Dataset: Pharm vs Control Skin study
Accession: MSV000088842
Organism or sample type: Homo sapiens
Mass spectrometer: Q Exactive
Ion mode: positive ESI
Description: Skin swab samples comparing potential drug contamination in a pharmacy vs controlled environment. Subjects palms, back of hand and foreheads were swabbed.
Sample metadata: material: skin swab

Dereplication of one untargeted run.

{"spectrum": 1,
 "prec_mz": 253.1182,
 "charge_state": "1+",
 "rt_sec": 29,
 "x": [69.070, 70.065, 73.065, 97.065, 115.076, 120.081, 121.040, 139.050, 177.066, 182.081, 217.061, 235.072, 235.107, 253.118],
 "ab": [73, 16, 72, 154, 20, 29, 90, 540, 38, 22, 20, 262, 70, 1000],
 "annotation": ["C5H9+", "", "C4H9O+", "C6H9O+", "", "C8H10N+", "C6H5N2O+", "C6H7N2O2+", "C9H9N2O2+ (loss of C3H8O2)", "C9H12NO3+ (loss of C3H5NO)", "", "", "", "precursor"]}
ID: Likely formula C12H16N2O4 ([M+H]+, ion C12H17N2O4+).

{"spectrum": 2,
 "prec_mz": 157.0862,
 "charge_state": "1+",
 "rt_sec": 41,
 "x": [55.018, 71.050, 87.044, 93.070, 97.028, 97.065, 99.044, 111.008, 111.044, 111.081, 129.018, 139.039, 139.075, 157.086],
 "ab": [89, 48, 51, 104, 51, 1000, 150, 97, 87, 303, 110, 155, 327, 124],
 "annotation": ["C3H3O+", "C4H7O+ (loss of C4H6O2)", "C4H7O2+ (loss of C4H6O)", "C7H9+ (loss of CH2O2 + H2O)", "C5H5O2+ (loss of C3H8O)", "C6H9O+ (loss of C2H4O2)", "C5H7O2+ (loss of C3H6O)", "", "C6H7O2+ (loss of C2H6O)", "C7H11O+ (loss of CH2O2)", "", "", "C8H11O2+ (loss of H2O)", "precursor"]}
ID: Composition C8H13O3+; not identified further.

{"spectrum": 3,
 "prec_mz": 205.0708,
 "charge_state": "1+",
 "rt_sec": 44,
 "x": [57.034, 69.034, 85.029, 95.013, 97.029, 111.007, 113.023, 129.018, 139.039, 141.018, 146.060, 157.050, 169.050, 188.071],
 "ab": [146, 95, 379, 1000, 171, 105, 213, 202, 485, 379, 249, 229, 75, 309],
 "annotation": ["C3H5O+", "C4H5O+", "C4H5O2+", "C5H3O2+", "C5H5O2+", "C5H3O3+ (loss of C3H10O3)", "C5H5O3+ (loss of C3H8O3)", "C5H5O4+ (loss of C3H8O2)", "C7H7O3+ (loss of CH6O3)", "C6H5O4+ (loss of C2H8O2)", "", "C7H9O4+ (loss of CH4O2)", "C8H9O4+ (loss of 2 H2O)", ""]}
ID: Level 3: related to the [M+H]+ ion of ascorbic acid, OCC(O)c1oc(O)c(O)c1O, with +C2H4 (+28.0313 Da). So [M+H]+ of C8H12O6. The link is tentative.

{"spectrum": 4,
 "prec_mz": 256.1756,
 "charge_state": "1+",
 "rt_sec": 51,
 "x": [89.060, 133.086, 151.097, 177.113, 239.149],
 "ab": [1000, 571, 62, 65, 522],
 "annotation": ["C4H9O2+ from *CCOCCO", "C6H13O3+ from *CCOCCOCCO", "C6H15O4+ from *OCCOCCOCCO", "C8H17O4+ from *CCOCCOCCOCCO", "C10H23O6+ (loss of NH3)"]}
ID: [M+NH4]+ of C10H22O6: pentaethylene glycol, OCCOCCOCCOCCOCCO.
Candidates for C10H22O6 [M+NH4]+, with the chance of each: pentaethylene glycol, OCCOCCOCCOCCOCCO: 91% | something else: 9%

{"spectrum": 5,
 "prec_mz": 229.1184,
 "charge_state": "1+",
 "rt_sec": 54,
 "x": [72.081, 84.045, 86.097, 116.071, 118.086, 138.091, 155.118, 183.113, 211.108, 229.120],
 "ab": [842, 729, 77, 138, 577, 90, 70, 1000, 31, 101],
 "annotation": ["C4H10N+", "C4H6NO+", "C5H12N+", "C5H10NO2+", "C5H12NO2+", "C8H12NO+ (loss of C2H5NO3)", "C8H15N2O+ (loss of C2H2O3)", "C9H15N2O2+ (loss of CH2O2)", "", "precursor"]}
ID: Composition C10H17N2O4+; not identified further.
Candidates for C10H16N2O4 [M+H]+, with the chance of each: Pyroglutamylvaline, CC(C)C(NC(=O)C1CCC(=O)N1)C(=O)O: 29% | 3-(3,6-dioxo-5-propan-2-ylpiperazin-2-yl)propanoic acid, CC(C)C1NC(=O)C(CCC(=O)O)NC1=O: 7% | something else: 64%
